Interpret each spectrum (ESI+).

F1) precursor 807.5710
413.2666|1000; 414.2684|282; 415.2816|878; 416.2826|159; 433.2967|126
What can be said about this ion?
Ion formula C48H80NaO8+; adduct and structure open. Eluted at 6.3 min.
Peak assignments: 413.2666 C26H37O4+

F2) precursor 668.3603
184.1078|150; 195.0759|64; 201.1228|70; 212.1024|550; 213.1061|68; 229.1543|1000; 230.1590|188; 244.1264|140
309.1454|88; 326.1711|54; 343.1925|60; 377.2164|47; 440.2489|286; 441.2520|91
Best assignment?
C30H50N7O10+; most likely C30H49N7O10 as [M+H]+. No structure assigned. Eluted at 3.5 min.
Peak assignments: 195.0759 C9H11N2O3+ | 201.1228 C9H17N2O3+ | 229.1543 C11H21N2O3+ | 244.1264 C10H18N3O4+

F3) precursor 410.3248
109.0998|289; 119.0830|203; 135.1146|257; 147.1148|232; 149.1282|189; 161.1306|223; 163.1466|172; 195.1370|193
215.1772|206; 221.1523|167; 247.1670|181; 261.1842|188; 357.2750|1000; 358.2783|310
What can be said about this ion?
Deoxycholic acid, CC(CCC(=O)O)C1CCC2C3CCC4CC(O)CCC4(C)C3CC(O)C12C or a close isomer (C24H40O4, [M+NH4]+). Eluted at 6.3 min.
Peak assignments: 109.0998 C8H13+ | 135.1146 C10H15+ | 147.1148 C11H15+ | 161.1306 C12H17+ | 163.1466 C12H19+ | 195.1370 C12H19O2+ | 215.1772 C16H23+ | 221.1523 C14H21O2+ | 357.2750 C24H37O2+
Chance of each structure for C24H40O4 [M+NH4]+: Isodeoxycholic acid, CC(CCC(=O)O)C1CCC2C3C(O)CC4CCCCC4(C)C3CC(O)C12C: 0.30 | Deoxycholic acid, CC(CCC(=O)O)C1CCC2C3CCC4CC(O)CCC4(C)C3CC(O)C12C: 0.11 | CC(CCC(=O)O)C1CCC2C3CCC4CC(O)CCC4(C)C3C(O)CC12C: 0.07 | CC(CCC(=O)O)C1CCC2C3CCC4CC(O)CCC4(CO)C3CCC12C: 0.05 | none of these: 0.47

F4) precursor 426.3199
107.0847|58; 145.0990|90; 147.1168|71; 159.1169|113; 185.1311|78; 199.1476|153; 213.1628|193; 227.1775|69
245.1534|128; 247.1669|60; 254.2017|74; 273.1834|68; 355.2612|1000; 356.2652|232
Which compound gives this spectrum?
Neutral formula C24H40O5 ([M+NH4]+); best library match cholic acid, SMILES CC(CCC(=O)O)C1CCC2C3C(O)CC4CC(O)CCC4(C)C3CC(O)C12C. Eluted at 5.4 min.
Peak assignments: 107.0847 C8H11+ | 145.0990 C11H13+ | 147.1168 C11H15+ | 185.1311 C14H17+ | 199.1476 C15H19+ | 213.1628 C16H21+ | 227.1775 C17H23+ | 355.2612 C24H35O2+

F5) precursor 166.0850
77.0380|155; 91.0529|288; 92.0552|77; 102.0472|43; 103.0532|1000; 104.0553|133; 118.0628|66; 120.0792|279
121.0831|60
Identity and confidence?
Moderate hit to Phenylalanine, NC(Cc1ccccc1)C(=O)O; C9H11NO2 as [M+H]+. The formula is firmer than the structure. Eluted at 0.7 min.
Peak assignments: 77.0380 C6H5+ | 91.0529 C7H7+ | 103.0532 C8H7+ | 120.0792 C8H10N+

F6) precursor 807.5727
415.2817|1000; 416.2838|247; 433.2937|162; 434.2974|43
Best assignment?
Ion formula C48H80NaO8+; adduct and structure open. Class: Steroids and steroid derivatives. Eluted at 6.2 min.
Peak assignments: 433.2937 C26H41O5+

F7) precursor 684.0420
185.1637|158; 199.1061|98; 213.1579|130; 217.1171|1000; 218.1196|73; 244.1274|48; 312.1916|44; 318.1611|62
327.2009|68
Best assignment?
No annotation. Eluted at 3.8 min.

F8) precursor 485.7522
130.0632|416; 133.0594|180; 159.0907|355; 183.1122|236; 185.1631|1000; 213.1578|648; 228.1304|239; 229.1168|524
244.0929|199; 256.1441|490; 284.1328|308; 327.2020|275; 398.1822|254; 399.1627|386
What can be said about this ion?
Unassigned. Eluted at 4.0 min.

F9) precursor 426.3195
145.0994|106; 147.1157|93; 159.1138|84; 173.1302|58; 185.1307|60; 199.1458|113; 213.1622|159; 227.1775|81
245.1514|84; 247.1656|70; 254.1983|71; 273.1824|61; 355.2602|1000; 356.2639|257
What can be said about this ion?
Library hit: cholic acid; C24H40O5; [M+NH4]+; C1(O)CC2C(C(O)CC3CC(O)CCC32C)C2CCC(C(C)CCC(=O)O)C12C. Eluted at 5.4 min.
Peak assignments: 145.0994 C11H13+ | 147.1157 C11H15+ | 173.1302 C13H17+ | 185.1307 C14H17+ | 199.1458 C15H19+ | 213.1622 C16H21+ | 227.1775 C17H23+ | 355.2602 C24H35O2+

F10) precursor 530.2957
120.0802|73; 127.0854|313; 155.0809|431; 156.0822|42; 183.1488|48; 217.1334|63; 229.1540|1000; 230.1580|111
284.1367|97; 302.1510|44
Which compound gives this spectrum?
C27H40N5O6+; most likely C27H39N5O6 as [M+H]+. No structure assigned. Eluted at 4.0 min.
Peak assignments: 120.0802 C8H10N+ | 127.0854 C6H11N2O+ | 155.0809 C7H11N2O2+ | 183.1488 C10H19N2O+ | 217.1334 C13H17N2O+ | 229.1540 C11H21N2O3+ | 284.1367 C16H18N3O2+
Chance of each structure for C27H39N5O6 [M+H]+: CCC(C)C(NC(=O)C1CCCN1C(=O)C(Cc1ccccc1)NC(=O)C1CCCN1C(=O)CN)C(=O)O: 0.49 | CC(C)CC(NC(=O)C1CCCN1C(=O)C(Cc1ccccc1)NC(=O)C1CCCN1C(=O)CN)C(=O)O: 0.21 | none of these: 0.30

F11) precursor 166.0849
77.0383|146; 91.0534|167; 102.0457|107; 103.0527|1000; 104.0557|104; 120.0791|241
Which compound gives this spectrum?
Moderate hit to Phenylalanine, NC(Cc1ccccc1)C(=O)O; C9H11NO2 as [M+H]+. The formula is firmer than the structure. Eluted at 0.7 min.
Peak assignments: 77.0383 C6H5+ | 91.0534 C7H7+ | 102.0457 C8H6+• | 103.0527 C8H7+ | 120.0791 C8H10N+

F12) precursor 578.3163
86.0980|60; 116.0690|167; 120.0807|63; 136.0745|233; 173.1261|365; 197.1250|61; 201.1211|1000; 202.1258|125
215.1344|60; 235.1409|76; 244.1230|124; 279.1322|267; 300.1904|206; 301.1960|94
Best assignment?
C28H44N5O8+; most likely C28H43N5O8 as [M+H]+. No structure assigned. Eluted at 3.6 min.
Peak assignments: 116.0690 C5H10NO2+ | 120.0807 C8H10N+ | 136.0745 C8H10NO+ | 173.1261 C8H17N2O2+ | 201.1211 C9H17N2O3+ | 244.1230 C5H18N5O6+ | 279.1322 C14H19N2O4+ | 300.1904 C14H26N3O4+

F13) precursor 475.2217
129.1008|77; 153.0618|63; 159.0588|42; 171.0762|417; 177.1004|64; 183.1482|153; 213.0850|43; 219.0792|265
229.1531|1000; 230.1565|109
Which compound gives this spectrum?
C20H35N4O7S+; most likely C20H34N4O7S as [M+H]+. No structure assigned. Eluted at 3.4 min.
Peak assignments: 129.1008 C6H13N2O+ | 171.0762 C7H11N2O3+ | 177.1004 C10H13N2O+ | 183.1482 C10H19N2O+ | 213.0850 C9H13N2O4+ | 229.1531 C11H21N2O3+
Chance of each structure for C20H34N4O7S [M+H]+: CCC(C)C(NC(=O)C1CCCN1C(=O)C(CCSC)NC(=O)C(N)CC(=O)O)C(=O)O (in silico): 0.12 | CSCCC(NC(=O)C(N)CC(=O)O)C(=O)N1CCCC1C(=O)NC(CC(C)C)C(=O)O (in silico): 0.04 | none of these: 0.84

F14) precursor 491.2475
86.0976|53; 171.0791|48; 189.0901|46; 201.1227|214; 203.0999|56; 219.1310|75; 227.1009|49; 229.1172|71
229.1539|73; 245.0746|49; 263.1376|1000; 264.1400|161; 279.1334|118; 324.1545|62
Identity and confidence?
C24H35N4O7+; most likely C24H34N4O7 as [M+H]+. No structure assigned. Eluted at 3.4 min.
Peak assignments: 171.0791 C12H11O+ | 189.0901 C12H13O2+ | 201.1227 C9H17N2O3+ | 203.0999 C8H15N2O4+ | 219.1310 C9H19N2O4+ | 227.1009 C10H15N2O4+ | 229.1172 C10H17N2O4+ | 229.1539 C11H21N2O3+ | 245.0746 C9H13N2O6+ | 263.1376 C14H19N2O3+ | 279.1334 C14H19N2O4+
Chance of each structure for C24H34N4O7 [M+H]+: CCC(C)C(NC(=O)C(N)CC(=O)O)C(=O)N1CCCC1C(=O)NC(Cc1ccccc1)C(=O)O: 0.20 | CC(C)C(NC(=O)C(N)CCC(=O)O)C(=O)N1CCCC1C(=O)NC(Cc1ccccc1)C(=O)O (in silico): 0.08 | none of these: 0.72

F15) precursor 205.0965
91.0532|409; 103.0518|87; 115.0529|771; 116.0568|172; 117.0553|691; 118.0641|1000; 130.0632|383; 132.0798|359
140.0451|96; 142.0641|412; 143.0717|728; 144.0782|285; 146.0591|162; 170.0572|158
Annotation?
Putatively Tryptophan (C11H12N2O2, [M+H]+): NC(Cc1c[nH]c2ccccc12)C(=O)O. Eluted at 2.5 min.
Peak assignments: 91.0532 C7H7+ | 115.0529 C9H7+ | 117.0553 C8H7N+• | 118.0641 C8H8N+ (*c1c[nH]c2ccccc12) | 130.0632 C9H8N+ indolylmethyl (quinolinium) | 132.0798 C9H10N+ (*Cc1c[nH]c2ccccc12) | 142.0641 C10H8N+ | 143.0717 C10H9N+• | 146.0591 C9H8NO+

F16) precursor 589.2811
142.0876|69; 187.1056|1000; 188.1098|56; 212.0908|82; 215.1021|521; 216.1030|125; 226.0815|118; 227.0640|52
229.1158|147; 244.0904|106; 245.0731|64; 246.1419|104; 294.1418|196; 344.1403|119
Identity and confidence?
C24H41N6O11+; most likely C24H40N6O11 as [M+H]+. No structure assigned. Eluted at 3.1 min.
Peak assignments: 187.1056 C8H15N2O3+ | 229.1158 C10H17N2O4+ | 244.0904 C9H14N3O5+ | 246.1419 C10H20N3O4+ | 294.1418 C14H20N3O4+
Chance of each structure for C24H40N6O11 [M+H]+: CC(C)CC(NC(=O)C(CC(N)=O)NC(=O)C(CCC(=O)O)NC(=O)C(NC(=O)C(N)CC(=O)O)C(C)C)C(=O)O (in silico): 0.07 | CCC(C)C(NC(=O)C(CC(N)=O)NC(=O)C(CCC(=O)O)NC(=O)C(NC(=O)C(N)CC(=O)O)C(C)C)C(=O)O (in silico): 0.04 | none of these: 0.89

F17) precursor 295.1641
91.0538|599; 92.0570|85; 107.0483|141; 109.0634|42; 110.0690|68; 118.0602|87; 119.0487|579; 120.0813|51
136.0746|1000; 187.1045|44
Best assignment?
H-Tyr-Leu-OH, CC(C)CC(NC(=O)C(N)Cc1ccc(O)cc1)C(=O)O or a close isomer (C15H22N2O4, [M+H]+). Eluted at 3.0 min.
Peak assignments: 91.0538 C7H7+ | 107.0483 C7H7O+ | 109.0634 C7H9O+ | 119.0487 C8H7O+ | 136.0746 C8H10NO+
Chance of each structure for C15H22N2O4 [M+H]+: H-Tyr-Leu-OH, CC(C)CC(NC(=O)C(N)Cc1ccc(O)cc1)C(=O)O: 0.39 | H-Tyr-Ile-OH, CCC(C)C(NC(=O)C(N)Cc1ccc(O)cc1)C(=O)O: 0.09 | none of these: 0.52

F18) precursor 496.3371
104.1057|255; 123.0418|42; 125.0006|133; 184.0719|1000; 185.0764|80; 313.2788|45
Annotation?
Lipid: LPC 16:0 (C24H50NO7P, [M+H]+). Eluted at 6.7 min.
Peak assignments: 104.1057 C5H14NO+ | 184.0719 C5H15NO4P+

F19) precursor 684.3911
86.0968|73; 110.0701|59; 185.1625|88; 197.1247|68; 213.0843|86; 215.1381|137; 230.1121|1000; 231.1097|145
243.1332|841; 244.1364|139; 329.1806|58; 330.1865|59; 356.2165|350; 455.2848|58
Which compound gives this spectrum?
C31H54N7O10+; most likely C31H53N7O10 as [M+H]+. No structure assigned. Eluted at 3.5 min.
Peak assignments: 86.0968 C5H12N+ | 110.0701 C5H8N3+ | 185.1625 C10H21N2O+ | 213.0843 C9H13N2O4+ | 215.1381 C10H19N2O3+ | 329.1806 C14H25N4O5+

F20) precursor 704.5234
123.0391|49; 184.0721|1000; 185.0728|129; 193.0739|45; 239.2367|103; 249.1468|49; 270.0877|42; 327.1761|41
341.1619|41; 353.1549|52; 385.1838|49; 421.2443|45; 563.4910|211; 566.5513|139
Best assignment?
phosphatidylcholine; PC 30:1; C38H74NO8P; [M+H]+. Eluted at 8.9 min.
Peak assignments: 184.0721 C5H15NO4P+ | 239.2367 C16H31O+ | 249.1468 C15H21O3+

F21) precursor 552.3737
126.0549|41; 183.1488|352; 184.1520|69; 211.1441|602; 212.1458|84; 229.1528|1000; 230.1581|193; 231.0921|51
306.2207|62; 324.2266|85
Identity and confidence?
C28H50N5O6+; most likely C28H49N5O6 as [M+H]+. No structure assigned. Eluted at 4.2 min.
Peak assignments: 126.0549 C6H8NO2+ | 183.1488 C10H19N2O+ | 229.1528 C11H21N2O3+ | 324.2266 C17H30N3O3+
Chance of each structure for C28H49N5O6 [M+H]+: CC(C)CC(N)C(=O)N1CCCC1C(=O)NC(CC(C)C)C(=O)N1CCCC1C(=O)NC(CC(C)C)C(=O)O: 0.33 | CCC(C)C(N)C(=O)N1CCCC1C(=O)NC(C(=O)N1CCCC1C(=O)NC(C(=O)O)C(C)CC)C(C)CC (in silico): 0.10 | none of these: 0.57

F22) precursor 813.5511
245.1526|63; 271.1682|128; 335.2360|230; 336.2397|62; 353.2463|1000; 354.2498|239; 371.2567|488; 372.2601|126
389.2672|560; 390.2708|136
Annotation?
Ion formula C48H77O10+; adduct and structure open. Eluted at 5.1 min.
Peak assignments: 245.1526 C16H21O2+ | 271.1682 C18H23O2+ | 335.2360 C24H31O+ | 353.2463 C24H33O2+ | 371.2567 C24H35O3+ | 389.2672 C24H37O4+

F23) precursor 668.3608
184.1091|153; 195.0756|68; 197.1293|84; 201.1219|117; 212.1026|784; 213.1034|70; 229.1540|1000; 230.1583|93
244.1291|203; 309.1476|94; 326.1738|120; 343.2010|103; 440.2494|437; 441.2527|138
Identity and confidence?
C30H50N7O10+; most likely C30H49N7O10 as [M+H]+. No structure assigned. Eluted at 3.5 min.
Peak assignments: 195.0756 C9H11N2O3+ | 201.1219 C9H17N2O3+ | 229.1540 C11H21N2O3+

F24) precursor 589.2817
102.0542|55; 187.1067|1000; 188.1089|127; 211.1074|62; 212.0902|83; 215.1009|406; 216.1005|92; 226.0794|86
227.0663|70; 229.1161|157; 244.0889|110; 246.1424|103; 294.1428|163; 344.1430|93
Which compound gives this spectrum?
C24H41N6O11+; most likely C24H40N6O11 as [M+H]+. No structure assigned. Eluted at 3.1 min.
Peak assignments: 102.0542 C4H8NO2+ | 187.1067 C8H15N2O3+ | 211.1074 C10H15N2O3+ | 216.1005 C13H14NO2+ | 226.0794 C9H12N3O4+ | 227.0663 C10H7N6O+ | 246.1424 C10H20N3O4+ | 294.1428 C14H20N3O4+ | 344.1430 C14H22N3O7+
Chance of each structure for C24H40N6O11 [M+H]+: CC(C)CC(NC(=O)C(CC(N)=O)NC(=O)C(CCC(=O)O)NC(=O)C(NC(=O)C(N)CC(=O)O)C(C)C)C(=O)O (in silico): 0.07 | CCC(C)C(NC(=O)C(CC(N)=O)NC(=O)C(CCC(=O)O)NC(=O)C(NC(=O)C(N)CC(=O)O)C(C)C)C(=O)O (in silico): 0.04 | none of these: 0.89

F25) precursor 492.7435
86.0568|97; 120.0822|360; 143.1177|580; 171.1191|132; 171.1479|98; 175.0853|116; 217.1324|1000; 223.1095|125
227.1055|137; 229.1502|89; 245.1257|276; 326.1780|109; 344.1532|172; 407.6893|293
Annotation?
No confident match or formula. Eluted at 4.3 min.

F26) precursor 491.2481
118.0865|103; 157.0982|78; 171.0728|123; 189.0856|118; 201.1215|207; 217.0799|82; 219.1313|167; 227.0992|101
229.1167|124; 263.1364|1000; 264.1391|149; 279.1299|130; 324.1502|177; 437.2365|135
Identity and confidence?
C24H35N4O7+; most likely C24H34N4O7 as [M+H]+. No structure assigned. Eluted at 3.4 min.
Peak assignments: 118.0865 C5H12NO2+ | 189.0856 C7H13N2O4+ | 201.1215 C9H17N2O3+ | 217.0799 C8H13N2O5+ | 219.1313 C9H19N2O4+ | 227.0992 C10H15N2O4+ | 229.1167 C10H17N2O4+ | 263.1364 C14H19N2O3+ | 279.1299 C14H19N2O4+ | 437.2365 C21H33N4O6+
Chance of each structure for C24H34N4O7 [M+H]+: CCC(C)C(NC(=O)C(N)CC(=O)O)C(=O)N1CCCC1C(=O)NC(Cc1ccccc1)C(=O)O: 0.20 | CC(C)C(NC(=O)C(N)CCC(=O)O)C(=O)N1CCCC1C(=O)NC(Cc1ccccc1)C(=O)O (in silico): 0.08 | none of these: 0.72

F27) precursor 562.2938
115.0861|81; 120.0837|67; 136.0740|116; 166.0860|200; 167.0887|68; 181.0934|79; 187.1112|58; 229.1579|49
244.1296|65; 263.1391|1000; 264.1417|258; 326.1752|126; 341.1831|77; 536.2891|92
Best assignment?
No confident match or formula. Eluted at 4.0 min.

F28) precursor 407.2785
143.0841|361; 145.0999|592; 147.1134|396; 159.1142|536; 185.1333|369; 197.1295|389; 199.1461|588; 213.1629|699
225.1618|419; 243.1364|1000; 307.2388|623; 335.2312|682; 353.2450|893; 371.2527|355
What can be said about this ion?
Tentative: 3-alpha-7-beta-12-keto (C24H38O5, [M+H]+), CC(CCC(=O)O)C1CCC2C3C(O)CC4CC(O)CCC4(C)C3CC(=O)C12C, or a close isomer. Eluted at 5.2 min.
Peak assignments: 143.0841 C11H11+ | 145.0999 C11H13+ | 197.1295 C15H17+ | 199.1461 C15H19+ | 213.1629 C16H21+ | 307.2388 C23H31+ | 353.2450 C24H33O2+ | 371.2527 C24H35O3+

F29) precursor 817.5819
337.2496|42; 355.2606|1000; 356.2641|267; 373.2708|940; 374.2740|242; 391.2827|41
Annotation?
Ion formula C48H81O10+; adduct and structure open. Class: Steroids and steroid derivatives. Eluted at 5.4 min.
Peak assignments: 337.2496 C24H33O+ | 355.2606 C24H35O2+ | 373.2708 C24H37O3+ | 391.2827 C24H39O4+

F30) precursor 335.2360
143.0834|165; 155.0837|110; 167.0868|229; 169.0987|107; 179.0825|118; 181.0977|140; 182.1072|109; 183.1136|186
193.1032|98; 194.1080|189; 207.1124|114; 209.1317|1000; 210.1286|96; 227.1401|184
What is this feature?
Ion formula C24H31O+; adduct and structure open. Possibly formed in the source. Eluted at 5.2 min.
Peak assignments: 143.0834 C11H11+ | 155.0837 C12H11+ | 169.0987 C13H13+ | 182.1072 C14H14+• | 194.1080 C15H14+• | 209.1317 C16H17+ | 227.1401 C16H19O+

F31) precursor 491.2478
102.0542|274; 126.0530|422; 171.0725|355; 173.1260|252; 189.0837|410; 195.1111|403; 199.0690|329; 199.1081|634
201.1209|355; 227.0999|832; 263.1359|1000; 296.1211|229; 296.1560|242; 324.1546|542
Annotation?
C24H35N4O7+; most likely C24H34N4O7 as [M+H]+. No structure assigned. Eluted at 3.3 min.
Peak assignments: 102.0542 C4H8NO2+ | 126.0530 C6H8NO2+ | 173.1260 C8H17N2O2+ | 195.1111 C10H15N2O2+ | 199.0690 C8H11N2O4+ | 199.1081 C12H13N3+• | 201.1209 C9H17N2O3+ | 227.0999 C10H15N2O4+ | 263.1359 C14H19N2O3+ | 296.1211 C13H18N3O5+
Chance of each structure for C24H34N4O7 [M+H]+: CCC(C)C(NC(=O)C(N)CC(=O)O)C(=O)N1CCCC1C(=O)NC(Cc1ccccc1)C(=O)O: 0.15 | CC(C)C(NC(=O)C(N)CCC(=O)O)C(=O)N1CCCC1C(=O)NC(Cc1ccccc1)C(=O)O (in silico): 0.05 | CC(C)C(N)C(=O)NC(CCC(=O)O)C(=O)N1CCCC1C(=O)NC(Cc1ccccc1)C(=O)O (in silico): 0.03 | none of these: 0.77

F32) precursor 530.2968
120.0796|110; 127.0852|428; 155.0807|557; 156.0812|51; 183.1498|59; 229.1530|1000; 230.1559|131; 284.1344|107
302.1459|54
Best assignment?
C27H40N5O6+; most likely C27H39N5O6 as [M+H]+. No structure assigned. Class: Polypeptides. Eluted at 4.0 min.
Peak assignments: 120.0796 C8H10N+ | 127.0852 C6H11N2O+ | 155.0807 C7H11N2O2+ | 229.1530 C11H21N2O3+ | 302.1459 C16H20N3O3+
Chance of each structure for C27H39N5O6 [M+H]+: CCC(C)C(NC(=O)C1CCCN1C(=O)C(Cc1ccccc1)NC(=O)C1CCCN1C(=O)CN)C(=O)O: 0.49 | CC(C)CC(NC(=O)C1CCCN1C(=O)C(Cc1ccccc1)NC(=O)C1CCCN1C(=O)CN)C(=O)O: 0.21 | none of these: 0.30

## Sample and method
Organism or sample type: Mus musculus
Acquired on: maXis
Preparation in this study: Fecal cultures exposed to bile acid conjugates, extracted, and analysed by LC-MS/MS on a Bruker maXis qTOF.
Material: fecal culture
Dose: 5 uM
Treatment: Phe-conjugated bile acid
Method: LC-MS maXis
Title: Fecul Cultures with Microbially Conjugated Bile Acids
